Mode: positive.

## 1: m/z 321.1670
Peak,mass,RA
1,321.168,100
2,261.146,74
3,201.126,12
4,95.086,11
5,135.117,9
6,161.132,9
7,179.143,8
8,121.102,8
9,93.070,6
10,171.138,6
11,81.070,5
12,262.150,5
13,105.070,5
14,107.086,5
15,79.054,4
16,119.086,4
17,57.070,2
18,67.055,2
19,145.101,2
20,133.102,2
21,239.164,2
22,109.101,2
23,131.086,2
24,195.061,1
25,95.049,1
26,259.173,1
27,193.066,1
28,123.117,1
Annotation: Assigned ions: 261.146 C14H22NaO3+, 201.126 C12H18NaO+, 179.143 C12H19O+, 161.132 C12H17+, 135.117 C10H15+, 95.086 C7H11+. Likely formula C16H26O5 ([M+Na]+, ion C16H26NaO5+). (p = 0.93). Observed at 5.1 min.

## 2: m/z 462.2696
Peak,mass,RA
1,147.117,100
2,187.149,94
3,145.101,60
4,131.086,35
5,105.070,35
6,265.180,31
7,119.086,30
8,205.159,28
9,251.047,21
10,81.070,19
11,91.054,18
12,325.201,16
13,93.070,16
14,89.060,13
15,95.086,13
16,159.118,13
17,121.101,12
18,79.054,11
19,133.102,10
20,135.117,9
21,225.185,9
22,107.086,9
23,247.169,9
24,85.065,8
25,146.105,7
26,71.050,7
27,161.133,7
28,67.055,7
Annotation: Likely formula C22H36O9 ([M+NH4]+, ion C22H40NO9+). Likely class: Carboxylic acids and derivatives. (p = 0.98). Observed at 5.1 min.

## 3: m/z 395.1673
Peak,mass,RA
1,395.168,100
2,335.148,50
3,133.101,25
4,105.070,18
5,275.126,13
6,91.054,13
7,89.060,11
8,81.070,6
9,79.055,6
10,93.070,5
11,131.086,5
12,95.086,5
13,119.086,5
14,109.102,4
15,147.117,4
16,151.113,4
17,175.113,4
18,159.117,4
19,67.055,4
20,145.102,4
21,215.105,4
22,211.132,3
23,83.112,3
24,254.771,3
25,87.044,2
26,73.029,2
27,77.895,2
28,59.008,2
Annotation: Peaks explained: 335.148 C16H24NaO6+, 105.070 C8H9+. Likely formula C18H28O8 ([M+Na]+, ion C18H28NaO8+). Likely class: Carboxylic acids and derivatives. (p = 0.95). Observed at 5.0 min.
Possible structures for C18H28O8 [M+Na]+ (probability): [2,4,5-tris(acetyloxymethyl)cyclohexyl]methyl acetate, CC(=O)OCC1CC(COC(C)=O)C(COC(C)=O)CC1COC(C)=O (0.19); CC(=O)OC(C)CC(CC(CC1CCCC(=O)O1)OC(C)=O)OC(C)=O (in silico) (0.03); none of these (0.78)

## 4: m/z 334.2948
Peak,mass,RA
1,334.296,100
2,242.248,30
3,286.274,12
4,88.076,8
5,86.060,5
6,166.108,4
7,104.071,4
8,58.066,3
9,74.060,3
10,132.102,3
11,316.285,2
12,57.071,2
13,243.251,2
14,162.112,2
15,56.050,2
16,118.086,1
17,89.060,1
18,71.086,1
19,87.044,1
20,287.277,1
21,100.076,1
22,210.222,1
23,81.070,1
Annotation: Ion formula C18H40NO4+; adduct and structure open. (p = 0.99). Observed at 5.1 min.

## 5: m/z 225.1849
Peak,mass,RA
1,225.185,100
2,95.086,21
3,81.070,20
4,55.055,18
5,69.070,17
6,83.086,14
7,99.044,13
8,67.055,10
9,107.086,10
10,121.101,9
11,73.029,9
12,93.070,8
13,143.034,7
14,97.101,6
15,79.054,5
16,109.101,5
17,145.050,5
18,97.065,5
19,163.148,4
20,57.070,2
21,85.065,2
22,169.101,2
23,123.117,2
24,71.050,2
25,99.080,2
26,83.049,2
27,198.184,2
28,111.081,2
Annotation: Ion formula C14H25O2+; adduct and structure open. (p = 1.00). Observed at 4.9 min.

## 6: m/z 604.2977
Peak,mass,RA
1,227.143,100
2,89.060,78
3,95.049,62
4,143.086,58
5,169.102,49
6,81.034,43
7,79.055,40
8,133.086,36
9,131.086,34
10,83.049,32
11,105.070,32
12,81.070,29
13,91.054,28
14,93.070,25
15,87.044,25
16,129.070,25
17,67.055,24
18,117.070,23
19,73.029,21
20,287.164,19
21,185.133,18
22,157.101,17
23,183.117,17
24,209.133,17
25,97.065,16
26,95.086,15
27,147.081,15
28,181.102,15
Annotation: Main product ions: 227.143 C16H19O+, 89.060 C4H9O2+. Likely formula C28H42O13 ([M+NH4]+, ion C28H46NO13+). (p = 0.95). Observed at 5.0 min.

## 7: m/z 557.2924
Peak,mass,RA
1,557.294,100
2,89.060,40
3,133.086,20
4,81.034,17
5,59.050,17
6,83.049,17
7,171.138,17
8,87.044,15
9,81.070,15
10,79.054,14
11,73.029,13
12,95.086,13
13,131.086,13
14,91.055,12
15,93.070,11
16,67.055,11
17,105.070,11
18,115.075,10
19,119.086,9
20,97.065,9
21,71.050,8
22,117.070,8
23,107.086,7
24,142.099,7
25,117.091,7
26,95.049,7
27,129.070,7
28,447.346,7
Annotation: Likely formula C26H46O11 ([M+Na]+, ion C26H46NaO11+). This ion alone may not settle the call. (p = 0.90). Observed at 5.1 min.

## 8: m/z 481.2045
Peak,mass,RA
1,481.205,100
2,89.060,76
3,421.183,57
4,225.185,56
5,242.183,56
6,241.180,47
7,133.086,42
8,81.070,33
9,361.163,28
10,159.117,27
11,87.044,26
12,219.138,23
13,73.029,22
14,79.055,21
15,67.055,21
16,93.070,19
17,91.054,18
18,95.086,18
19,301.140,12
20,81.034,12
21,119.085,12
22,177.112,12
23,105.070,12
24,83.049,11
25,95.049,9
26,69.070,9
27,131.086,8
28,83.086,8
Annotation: Likely formula C22H34O10 ([M+Na]+, ion C22H34NaO10+). (p = 0.92). Observed at 5.0 min.

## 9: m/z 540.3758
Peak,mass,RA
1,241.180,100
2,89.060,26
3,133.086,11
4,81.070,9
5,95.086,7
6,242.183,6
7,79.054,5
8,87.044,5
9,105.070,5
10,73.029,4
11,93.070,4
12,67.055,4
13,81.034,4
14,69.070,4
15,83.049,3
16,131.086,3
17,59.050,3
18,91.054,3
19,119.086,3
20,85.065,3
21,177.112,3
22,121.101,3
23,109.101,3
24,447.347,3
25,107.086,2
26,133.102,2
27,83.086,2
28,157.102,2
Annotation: Likely formula C26H50O10 ([M+NH4]+, ion C26H54NO10+). (p = 0.96). Observed at 5.0 min.

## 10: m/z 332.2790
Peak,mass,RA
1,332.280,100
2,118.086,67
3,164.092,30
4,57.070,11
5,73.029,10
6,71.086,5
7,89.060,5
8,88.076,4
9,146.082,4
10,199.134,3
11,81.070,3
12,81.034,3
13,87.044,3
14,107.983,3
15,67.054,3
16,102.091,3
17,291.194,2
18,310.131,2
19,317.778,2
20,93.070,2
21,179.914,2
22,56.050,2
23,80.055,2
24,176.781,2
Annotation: Peaks explained: 164.092 C6H14NO4+, 118.086 C5H12NO2+, 88.076 C4H10NO+, 73.029 C3H5O2+, 71.086 C5H11+, 57.070 C4H9+. Ion formula C18H38NO4+; adduct and structure open. (p = 0.99). Observed at 4.9 min.

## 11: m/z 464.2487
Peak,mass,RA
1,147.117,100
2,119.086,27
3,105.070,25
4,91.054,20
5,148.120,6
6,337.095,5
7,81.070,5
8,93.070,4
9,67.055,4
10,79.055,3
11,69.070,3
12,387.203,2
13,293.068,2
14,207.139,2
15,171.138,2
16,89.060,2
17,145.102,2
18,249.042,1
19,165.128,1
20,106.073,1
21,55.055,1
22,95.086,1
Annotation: Likely formula C21H34O10 ([M+NH4]+, ion C21H38NO10+). Likely class: Carboxylic acids and derivatives. (p = 0.95). Observed at 5.2 min.

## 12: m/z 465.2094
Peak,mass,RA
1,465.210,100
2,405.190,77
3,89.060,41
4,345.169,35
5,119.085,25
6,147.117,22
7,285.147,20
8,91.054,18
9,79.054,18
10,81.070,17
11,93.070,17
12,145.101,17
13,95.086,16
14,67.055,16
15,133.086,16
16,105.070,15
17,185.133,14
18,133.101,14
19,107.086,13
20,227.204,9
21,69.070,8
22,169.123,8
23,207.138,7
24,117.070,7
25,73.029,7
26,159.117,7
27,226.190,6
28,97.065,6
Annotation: Likely formula C22H34O9 ([M+Na]+, ion C22H34NaO9+). (p = 0.95). Observed at 4.9 min.

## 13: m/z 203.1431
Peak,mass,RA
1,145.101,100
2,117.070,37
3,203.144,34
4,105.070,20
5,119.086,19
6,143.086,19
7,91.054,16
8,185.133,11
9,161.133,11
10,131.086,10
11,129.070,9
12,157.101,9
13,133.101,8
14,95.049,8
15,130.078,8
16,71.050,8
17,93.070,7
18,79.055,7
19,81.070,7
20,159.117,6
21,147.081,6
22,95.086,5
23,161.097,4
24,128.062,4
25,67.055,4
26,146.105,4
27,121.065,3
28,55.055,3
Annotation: Ion formula C14H19O+; adduct and structure open. (p = 1.00). Observed at 5.1 min.

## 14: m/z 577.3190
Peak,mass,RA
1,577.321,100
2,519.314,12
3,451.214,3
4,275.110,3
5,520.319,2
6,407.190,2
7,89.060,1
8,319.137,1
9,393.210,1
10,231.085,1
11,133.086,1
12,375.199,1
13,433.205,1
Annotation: Fragments: 519.314 C24H48NaO10+, 451.214 C18H36NaO11+, 407.190 C16H32NaO10+, 319.137 C12H24NaO8+, 275.110 C10H20NaO7+, 89.060 C4H9O2+. Likely formula C26H50O12 ([M+Na]+, ion C26H50NaO12+). (p = 0.99). Observed at 5.3 min.
Possible structures for C26H50O12 [M+Na]+ (probability): CCCCCCCC(=O)OCCOCCOCCOCCOCCOCCOCCOCCOCC(=O)O (0.34); CCCCC(CC)C(=O)OCCOCCOCCOCCOCCOCCOCCOCCOCC(=O)O (0.28); none of these (0.38)

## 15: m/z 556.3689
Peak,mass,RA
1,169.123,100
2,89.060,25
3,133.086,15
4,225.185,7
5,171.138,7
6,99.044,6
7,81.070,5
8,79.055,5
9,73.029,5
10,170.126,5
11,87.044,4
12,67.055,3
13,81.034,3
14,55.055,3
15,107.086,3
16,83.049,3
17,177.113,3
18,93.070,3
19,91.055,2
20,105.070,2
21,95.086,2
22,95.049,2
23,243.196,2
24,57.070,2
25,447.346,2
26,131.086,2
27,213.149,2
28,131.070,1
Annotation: Likely formula C26H50O11 ([M+NH4]+, ion C26H54NO11+). (p = 0.94). Observed at 4.9 min.
Possible structures for C26H50O11 [M+NH4]+ (probability): C=CCCCCCC(=O)OCCOCCOCCOCCOCCOCCOCCOCCOCCO (in silico) (0.10); none of these (0.90)

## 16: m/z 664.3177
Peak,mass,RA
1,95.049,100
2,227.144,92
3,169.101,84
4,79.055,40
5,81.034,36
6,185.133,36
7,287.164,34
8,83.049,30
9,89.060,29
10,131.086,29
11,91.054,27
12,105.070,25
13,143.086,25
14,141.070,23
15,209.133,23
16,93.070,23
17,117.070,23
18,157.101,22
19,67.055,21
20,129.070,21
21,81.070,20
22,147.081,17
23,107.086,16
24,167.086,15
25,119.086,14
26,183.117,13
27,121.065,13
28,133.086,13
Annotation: Fragment formulas: 227.144 C16H19O+, 95.049 C6H7O+. Likely formula C30H46O15 ([M+NH4]+, ion C30H50NO15+). (p = 0.90). Observed at 5.0 min.

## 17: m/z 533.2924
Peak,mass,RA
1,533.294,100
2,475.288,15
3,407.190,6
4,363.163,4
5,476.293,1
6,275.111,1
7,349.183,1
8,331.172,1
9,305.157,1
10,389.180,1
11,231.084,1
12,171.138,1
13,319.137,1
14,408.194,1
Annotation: Likely formula C24H46O11 ([M+Na]+, ion C24H46NaO11+). (p = 0.98). Observed at 5.3 min.
Possible structures for C24H46O11 [M+Na]+ (probability): CCCCCCCC(=O)OCCOCCOCCOCCOCCOCCOCCOCC(=O)O (0.42); CCCCC(CC)C(=O)OCCOCCOCCOCCOCCOCCOCCOCC(=O)O (0.28); none of these (0.30)

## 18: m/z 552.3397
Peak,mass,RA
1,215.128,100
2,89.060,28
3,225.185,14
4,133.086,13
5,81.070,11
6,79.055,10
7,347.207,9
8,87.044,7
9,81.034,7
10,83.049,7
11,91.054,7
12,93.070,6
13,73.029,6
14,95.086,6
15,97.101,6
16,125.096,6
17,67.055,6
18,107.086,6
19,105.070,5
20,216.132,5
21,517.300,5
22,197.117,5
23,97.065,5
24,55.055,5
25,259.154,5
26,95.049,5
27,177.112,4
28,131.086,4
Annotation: Likely formula C26H46O11 ([M+NH4]+, ion C26H50NO11+). (p = 0.96). Observed at 5.1 min.
Possible structures for C26H46O11 [M+NH4]+ (probability): O=C(O)CCCCCCCC(=O)OCCOCCOCCOCCOC(=O)CCCCCCCC(=O)O (in silico) (0.13); none of these (0.87)

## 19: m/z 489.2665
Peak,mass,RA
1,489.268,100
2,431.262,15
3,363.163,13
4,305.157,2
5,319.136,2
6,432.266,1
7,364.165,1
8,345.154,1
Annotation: Likely formula C22H42O10 ([M+Na]+, ion C22H42NaO10+). (p = 0.99). Observed at 5.3 min.
Possible structures for C22H42O10 [M+Na]+ (probability): CCCCCCCC(=O)OCCOCCOCCOCCOCCOCCOCC(=O)O (0.43); CCCCC(CC)C(=O)OCCOCCOCCOCCOCCOCCOCC(=O)O (0.28); none of these (0.29)

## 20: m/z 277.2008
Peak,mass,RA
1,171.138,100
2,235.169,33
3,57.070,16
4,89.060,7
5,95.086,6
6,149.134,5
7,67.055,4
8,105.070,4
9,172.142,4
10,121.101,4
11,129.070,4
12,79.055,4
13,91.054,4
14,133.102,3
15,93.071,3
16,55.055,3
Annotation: Likely formula C14H28O5 ([M+H]+, ion C14H29O5+). Likely class: Fatty Acyls. (p = 0.97). Observed at 5.1 min.
Possible structures for C14H28O5 [M+H]+ (probability): 2-[2-(2-hydroxyethoxy)ethoxy]ethyl octanoate, CCCCCCCC(=O)OCCOCCOCCO (0.34); 2-[2-(2-hydroxyethoxy)ethoxy]ethyl 2-ethylhexanoate, CCCCC(CC)C(=O)OCCOCCOCCO (0.04); none of these (0.62)

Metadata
MS platform: Q Exactive
Method: C18 RP-UHPLC Q Exactive positive
Run type: blank
Dataset: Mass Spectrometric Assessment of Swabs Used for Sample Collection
